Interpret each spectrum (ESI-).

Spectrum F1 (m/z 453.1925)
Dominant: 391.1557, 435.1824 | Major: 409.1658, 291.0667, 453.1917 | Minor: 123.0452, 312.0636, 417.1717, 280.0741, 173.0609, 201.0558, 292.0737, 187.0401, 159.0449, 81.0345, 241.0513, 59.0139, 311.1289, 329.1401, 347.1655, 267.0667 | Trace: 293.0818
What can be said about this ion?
Ion C26H29O7-, likely [M-H]- of C26H30O7; structure open. CE 27.5.
Peak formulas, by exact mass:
  453.1917 C26H29O7- precursor
  435.1824 C26H27O6- (H2O lost)
  417.1717 C26H25O5- (2 H2O lost)
  409.1658 C24H25O6- (C2H4O lost)
  391.1557 C24H23O5- (C2H6O2 lost)
  347.1655 C23H23O3- (C3H6O4 lost)
  329.1401 C19H21O5- (C7H8O2 lost)
  312.0636 C17H12O6-•
  311.1289 C19H19O4- (C7H10O3 lost)
  293.0818 C18H13O4- (C8H16O3 lost)
  292.0737 C18H12O4-•
  291.0667 C18H11O4- (C8H18O3 lost)
  280.0741 C17H12O4-•
  267.0667 C16H11O4- (C10H18O3 lost)
  241.0513 C14H9O4-
  201.0558 C12H9O3-
  187.0401 C11H7O3-
  173.0609 C11H9O2-
  159.0449 C10H7O2-
  123.0452 C7H7O2-
  81.0345 C5H5O-
  59.0139 C2H3O2-

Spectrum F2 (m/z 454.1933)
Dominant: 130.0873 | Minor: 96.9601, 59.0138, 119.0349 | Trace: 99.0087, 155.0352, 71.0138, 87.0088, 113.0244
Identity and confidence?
Tentative composition C18H32NO12-. CE 27.5.
Peak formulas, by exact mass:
  155.0352 C7H7O4-
  130.0873 C6H12NO2-
  119.0349 C4H7O4-
  99.0087 C4H3O3-
  87.0088 C3H3O3-
  71.0138 C3H3O2-
  59.0138 C2H3O2-

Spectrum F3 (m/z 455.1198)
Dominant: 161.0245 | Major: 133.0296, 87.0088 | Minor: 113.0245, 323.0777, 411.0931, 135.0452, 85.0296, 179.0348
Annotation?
Ion C20H23O12-, likely [M-H]- of C20H24O12; structure open. CE 27.5.
Peak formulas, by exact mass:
  411.0931 C18H19O11- (C2H4O lost)
  323.0777 C15H15O8- (C5H8O4 lost)
  179.0348 C9H7O4-
  161.0245 C9H5O3-
  135.0452 C8H7O2-
  133.0296 C8H5O2-
  113.0245 C5H5O3-
  87.0088 C3H3O3-
  85.0296 C4H5O2-

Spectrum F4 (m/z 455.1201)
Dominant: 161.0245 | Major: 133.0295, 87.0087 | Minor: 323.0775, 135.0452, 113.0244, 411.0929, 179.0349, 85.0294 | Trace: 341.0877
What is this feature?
Ion C20H23O12-, likely [M-H]- of C20H24O12; structure open. CE 27.5.
Peak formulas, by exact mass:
  411.0929 C18H19O11- (C2H4O lost)
  323.0775 C15H15O8- (C5H8O4 lost)
  179.0349 C9H7O4-
  161.0245 C9H5O3-
  135.0452 C8H7O2-
  133.0295 C8H5O2-
  113.0244 C5H5O3-
  87.0087 C3H3O3-
  85.0294 C4H5O2-

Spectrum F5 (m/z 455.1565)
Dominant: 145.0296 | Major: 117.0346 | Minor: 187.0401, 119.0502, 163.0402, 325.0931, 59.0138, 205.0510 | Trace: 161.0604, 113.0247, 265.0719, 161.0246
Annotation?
Ion C21H27O11-, likely [M-H]- of C21H28O11; structure open. CE 27.5.
Peak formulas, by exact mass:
  325.0931 C15H17O8- (C6H10O3 lost)
  205.0510 C11H9O4-
  187.0401 C11H7O3-
  163.0402 C9H7O3-
  161.0604 C10H9O2-
  145.0296 C9H5O2-
  119.0502 C8H7O-
  117.0346 C8H5O-
  59.0138 C2H3O2-

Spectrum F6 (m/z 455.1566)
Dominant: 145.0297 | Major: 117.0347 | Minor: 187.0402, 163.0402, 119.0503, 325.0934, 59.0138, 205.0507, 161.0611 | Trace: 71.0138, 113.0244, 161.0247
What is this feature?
Ion C21H27O11-, likely [M-H]- of C21H28O11; structure open. CE 27.5.
Peak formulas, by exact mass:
  325.0934 C15H17O8- (C6H10O3 lost)
  205.0507 C11H9O4-
  187.0402 C11H7O3-
  163.0402 C9H7O3-
  161.0611 C10H9O2-
  145.0297 C9H5O2-
  119.0503 C8H7O-
  117.0347 C8H5O-
  71.0138 C3H3O2-
  59.0138 C2H3O2-

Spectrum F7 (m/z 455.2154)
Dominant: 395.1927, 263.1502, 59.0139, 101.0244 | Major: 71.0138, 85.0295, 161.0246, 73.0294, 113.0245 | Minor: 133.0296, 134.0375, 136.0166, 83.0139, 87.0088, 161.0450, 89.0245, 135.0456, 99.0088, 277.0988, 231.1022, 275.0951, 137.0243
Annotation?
Ion C19H35O12-, likely [M+CH3COO]- of C17H32O10; structure open. CE 27.5.
Peak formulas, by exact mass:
  395.1927 C17H31O10- (C2H4O2 lost)
  263.1502 C12H23O6- (C7H12O6 lost)
  231.1022 C14H15O3-
  161.0450 C6H9O5-
  161.0246 C9H5O3-
  137.0243 C7H5O3-
  136.0166 C7H4O3-•
  135.0456 C8H7O2-
  134.0375 C8H6O2-•
  133.0296 C8H5O2-
  113.0245 C5H5O3-
  101.0244 C4H5O3-
  99.0088 C4H3O3-
  89.0245 C3H5O3-
  87.0088 C3H3O3-
  85.0295 C4H5O2-
  83.0139 C4H3O2-
  73.0294 C3H5O2-
  71.0138 C3H3O2-
  59.0139 C2H3O2-

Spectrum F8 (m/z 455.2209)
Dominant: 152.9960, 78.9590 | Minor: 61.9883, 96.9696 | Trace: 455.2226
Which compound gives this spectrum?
Ion formula C23H36O7P-; adduct and structure open. CE 27.5.
Peak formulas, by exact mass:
  455.2226 C23H36O7P- precursor
  152.9960 C3H6O5P-
  96.9696 H2O4P-
  78.9590 O3P-

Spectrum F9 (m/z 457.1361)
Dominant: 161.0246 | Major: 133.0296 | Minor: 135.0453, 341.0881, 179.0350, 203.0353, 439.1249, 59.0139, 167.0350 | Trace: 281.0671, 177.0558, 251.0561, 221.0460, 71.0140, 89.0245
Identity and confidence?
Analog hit: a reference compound | CC(COC1OC(COC(=O)C=Cc2ccc(O)c(O)c2)C(O)C(O)C1O)C1(O)COC(=O)C1 | [M-H]- | delta -26.0157 | -C2H2. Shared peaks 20, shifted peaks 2. Formula C20H26O12, [M-H]-. Most simply C2H2 fewer, position undetermined. The formula is firmer than the structure. CE 27.5.
Peak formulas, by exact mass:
  439.1249 C20H23O11- (H2O lost)
  341.0881 C15H17O9- (C5H8O3 lost)
  281.0671 C13H13O7- (C7H12O5 lost)
  251.0561 C12H11O6-
  221.0460 C11H9O5-
  203.0353 C11H7O4-
  179.0350 C9H7O4-
  177.0558 C10H9O3-
  161.0246 C9H5O3-
  135.0453 C8H7O2-
  133.0296 C8H5O2-
  89.0245 C3H5O3-
  71.0140 C3H3O2-
  59.0139 C2H3O2-

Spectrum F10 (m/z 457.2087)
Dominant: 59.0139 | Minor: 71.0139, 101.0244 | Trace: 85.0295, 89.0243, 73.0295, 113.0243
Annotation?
Ion formula C22H33O10-; adduct and structure open. CE 27.5.
Peak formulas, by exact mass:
  101.0244 C4H5O3-
  89.0243 C3H5O3-
  85.0295 C4H5O2-
  73.0295 C3H5O2-
  71.0139 C3H3O2-
  59.0139 C2H3O2-
Chance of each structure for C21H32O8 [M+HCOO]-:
  CC(=O)OCC1OC(OC(C)C=CC2C(C)=CC(=O)CC2(C)C)C(O)C(O)C1O, p=43%
  CC(=O)OC1C(OC(C)C=CC2C(C)=CC(=O)CC2(C)C)OC(CO)C(O)C1O (in silico), p=3%
  something else, p=54%

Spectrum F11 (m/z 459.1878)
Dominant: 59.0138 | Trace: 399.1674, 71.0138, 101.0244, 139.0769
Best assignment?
Ion formula C21H31O11-; adduct and structure open. CE 27.5.
Peak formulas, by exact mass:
  399.1674 C19H27O9- (C2H4O2 lost)
  71.0138 C3H3O2-
  59.0138 C2H3O2-

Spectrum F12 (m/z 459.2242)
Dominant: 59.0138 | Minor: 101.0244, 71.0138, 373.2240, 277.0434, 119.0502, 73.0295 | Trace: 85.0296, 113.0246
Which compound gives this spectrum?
Ion C22H35O10-, likely [M-H]- of C22H36O10; structure open. CE 27.5.
Peak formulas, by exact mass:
  373.2240 C19H33O7- (C3H2O3 lost)
  119.0502 C8H7O-
  101.0244 C4H5O3-
  85.0296 C4H5O2-
  73.0295 C3H5O2-
  71.0138 C3H3O2-
  59.0138 C2H3O2-

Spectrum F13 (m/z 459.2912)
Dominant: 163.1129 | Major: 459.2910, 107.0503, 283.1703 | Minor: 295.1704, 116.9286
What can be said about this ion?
Ion C31H39O3-, likely [M-H]- of C31H40O3; structure open. CE 27.5.
Peak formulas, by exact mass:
  459.2910 C31H39O3- precursor
  295.1704 C20H23O2- (C11H16O lost)
  283.1703 C19H23O2- (C12H16O lost)
  163.1129 C11H15O-
  107.0503 C7H7O-
Chance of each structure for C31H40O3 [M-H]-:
  Cc1cc(Cc2cc(C)cc(C(C)(C)C)c2O)c(O)c(Cc2cc(C)cc(C(C)(C)C)c2O)c1, p=48%
  CCCCc1cc(C)cc(Cc2cc(C)cc(Cc3cc(C)cc(CCCC)c3O)c2O)c1O, p=5%
  something else, p=47%

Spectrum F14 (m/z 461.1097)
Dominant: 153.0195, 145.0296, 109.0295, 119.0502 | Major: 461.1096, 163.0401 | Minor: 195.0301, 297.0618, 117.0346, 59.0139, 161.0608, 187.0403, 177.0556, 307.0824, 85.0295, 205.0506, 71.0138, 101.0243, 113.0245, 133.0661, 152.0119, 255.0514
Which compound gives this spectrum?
Ion formula C22H21O11-; adduct and structure open. CE 27.5.
Peak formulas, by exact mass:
  461.1096 C22H21O11- precursor
  307.0824 C15H15O7- (C7H6O4 lost)
  297.0618 C13H13O8- (C9H8O3 lost)
  255.0514 C11H11O7-
  205.0506 C11H9O4-
  195.0301 C9H7O5-
  187.0403 C11H7O3-
  177.0556 C10H9O3-
  163.0401 C9H7O3-
  161.0608 C10H9O2-
  153.0195 C7H5O4-
  145.0296 C9H5O2-
  133.0661 C9H9O-
  119.0502 C8H7O-
  117.0346 C8H5O-
  113.0245 C5H5O3-
  109.0295 C6H5O2-
  101.0243 C4H5O3-
  85.0295 C4H5O2-
  71.0138 C3H3O2-
  59.0139 C2H3O2-

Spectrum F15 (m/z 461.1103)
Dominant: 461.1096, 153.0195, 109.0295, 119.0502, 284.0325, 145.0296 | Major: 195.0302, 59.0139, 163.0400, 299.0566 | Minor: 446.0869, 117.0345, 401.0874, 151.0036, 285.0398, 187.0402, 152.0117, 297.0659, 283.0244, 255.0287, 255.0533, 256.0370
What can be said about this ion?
Ion formula C22H21O11-; adduct and structure open. CE 27.5.
Peak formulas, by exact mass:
  461.1096 C22H21O11- precursor
  446.0869 C21H18O11-•
  401.0874 C20H17O9- (C2H4O2 lost)
  299.0566 C16H11O6- (C6H10O5 lost)
  285.0398 C15H9O6- (C7H12O5 lost)
  284.0325 C15H8O6-•
  256.0370 C14H8O5-•
  195.0302 C9H7O5-
  187.0402 C11H7O3-
  163.0400 C9H7O3-
  153.0195 C7H5O4-
  152.0117 C7H4O4-•
  145.0296 C9H5O2-
  119.0502 C8H7O-
  117.0345 C8H5O-
  109.0295 C6H5O2-
  59.0139 C2H3O2-

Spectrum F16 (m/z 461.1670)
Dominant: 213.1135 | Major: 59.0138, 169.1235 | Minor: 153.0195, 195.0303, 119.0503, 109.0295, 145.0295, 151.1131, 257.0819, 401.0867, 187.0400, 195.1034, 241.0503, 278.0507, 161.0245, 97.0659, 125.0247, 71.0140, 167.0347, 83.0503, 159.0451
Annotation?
Ion C20H29O12-, likely [M-H]- of C20H30O12; structure open. CE 27.5.
Peak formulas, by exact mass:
  241.0503 C14H9O4-
  213.1135 C11H17O4-
  195.1034 C11H15O3-
  195.0303 C9H7O5-
  187.0400 C11H7O3-
  169.1235 C10H17O2-
  167.0347 C8H7O4-
  161.0245 C9H5O3-
  159.0451 C10H7O2-
  153.0195 C7H5O4-
  151.1131 C10H15O-
  145.0295 C9H5O2-
  125.0247 C6H5O3-
  119.0503 C8H7O-
  109.0295 C6H5O2-
  97.0659 C6H9O-
  83.0503 C5H7O-
  71.0140 C3H3O2-
  59.0138 C2H3O2-

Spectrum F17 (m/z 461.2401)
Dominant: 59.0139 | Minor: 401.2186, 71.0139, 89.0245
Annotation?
Ion formula C22H37O10-; adduct and structure open. CE 27.5.
Peak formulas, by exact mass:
  401.2186 C20H33O8- (C2H4O2 lost)
  89.0245 C3H5O3-
  71.0139 C3H3O2-
  59.0139 C2H3O2-

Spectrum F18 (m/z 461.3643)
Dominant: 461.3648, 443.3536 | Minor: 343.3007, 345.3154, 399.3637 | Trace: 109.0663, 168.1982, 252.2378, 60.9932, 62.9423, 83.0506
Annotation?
Ion C29H49O4-, likely [M-H]- of C29H50O4; structure open. CE 27.5.
Peak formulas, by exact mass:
  461.3648 C29H49O4- precursor
  443.3536 C29H47O3- (H2O lost)
  399.3637 C28H47O- (CH2O3 lost)
  345.3154 C24H41O- (C5H8O3 lost)
  343.3007 C24H39O- (C5H10O3 lost)
  109.0663 C7H9O-
  60.9932 CHO3-
Chance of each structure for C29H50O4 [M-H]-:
  CCC(CCC(C)C1CCC2C3C(CCC12C)C1(C)CCC(O)CC1(O)C3C(=O)O)C(C)C (in silico), p=15%
  CCC(CCC(C)C1CCC2C(CC(=O)O)C(C3(C)CCC(O)CC3=O)CCC12C)C(C)C (in silico), p=4%
  something else, p=81%

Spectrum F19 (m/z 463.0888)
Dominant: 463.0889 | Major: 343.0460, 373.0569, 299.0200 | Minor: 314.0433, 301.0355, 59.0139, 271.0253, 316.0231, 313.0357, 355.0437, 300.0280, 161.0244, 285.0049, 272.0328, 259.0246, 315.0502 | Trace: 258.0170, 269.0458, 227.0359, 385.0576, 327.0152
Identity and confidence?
Ion C21H19O12-, likely [M-H]- of C21H20O12; structure open. CE 27.5.
Peak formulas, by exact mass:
  463.0889 C21H19O12- precursor
  385.0576 C19H13O9- (C2H6O3 lost)
  373.0569 C18H13O9- (C3H6O3 lost)
  343.0460 C17H11O8- (C4H8O4 lost)
  316.0231 C15H8O8-•
  315.0502 C16H11O7- (C5H8O5 lost)
  314.0433 C16H10O7-•
  313.0357 C16H9O7- (C5H10O5 lost)
  301.0355 C15H9O7- (C6H10O5 lost)
  300.0280 C15H8O7-•
  272.0328 C14H8O6-•
  269.0458 C15H9O5- (C6H10O7 lost)
  259.0246 C13H7O6-
  227.0359 C13H7O4-
  161.0244 C9H5O3-
  59.0139 C2H3O2-
Chance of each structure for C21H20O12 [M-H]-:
  O=c1cc(-c2cc(O)c(O)c(O)c2)oc2cc(O)c(C3OC(CO)C(O)C(O)C3O)c(O)c12, p=7%
  O=c1cc(-c2cc(O)c(O)c(O)c2)oc2c(C3OC(CO)C(O)C(O)C3O)c(O)cc(O)c12, p=6%
  6-C-Glucosylquercetin, O=c1c(O)c(-c2ccc(O)c(O)c2)oc2cc(O)c(C3OC(CO)C(O)C(O)C3O)c(O)c12, p=4%
  something else, p=83%

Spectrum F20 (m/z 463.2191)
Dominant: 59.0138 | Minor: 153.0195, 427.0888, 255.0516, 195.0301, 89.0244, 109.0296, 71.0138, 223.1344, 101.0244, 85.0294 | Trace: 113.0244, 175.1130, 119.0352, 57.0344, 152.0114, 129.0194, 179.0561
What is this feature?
Ion formula C21H35O11-; adduct and structure open. CE 27.5.
Peak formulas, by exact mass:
  223.1344 C13H19O3-
  195.0301 C9H7O5-
  175.1130 C12H15O-
  153.0195 C7H5O4-
  119.0352 C4H7O4-
  113.0244 C5H5O3-
  109.0296 C6H5O2-
  101.0244 C4H5O3-
  89.0244 C3H5O3-
  85.0294 C4H5O2-
  71.0138 C3H3O2-
  59.0138 C2H3O2-

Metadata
Species named by the depositors: Alsophila spinulosa
MS platform: Q Exactive
Dataset: Reference metabolome of Alsophila spinulosa, several tissues, redundant spectra removed
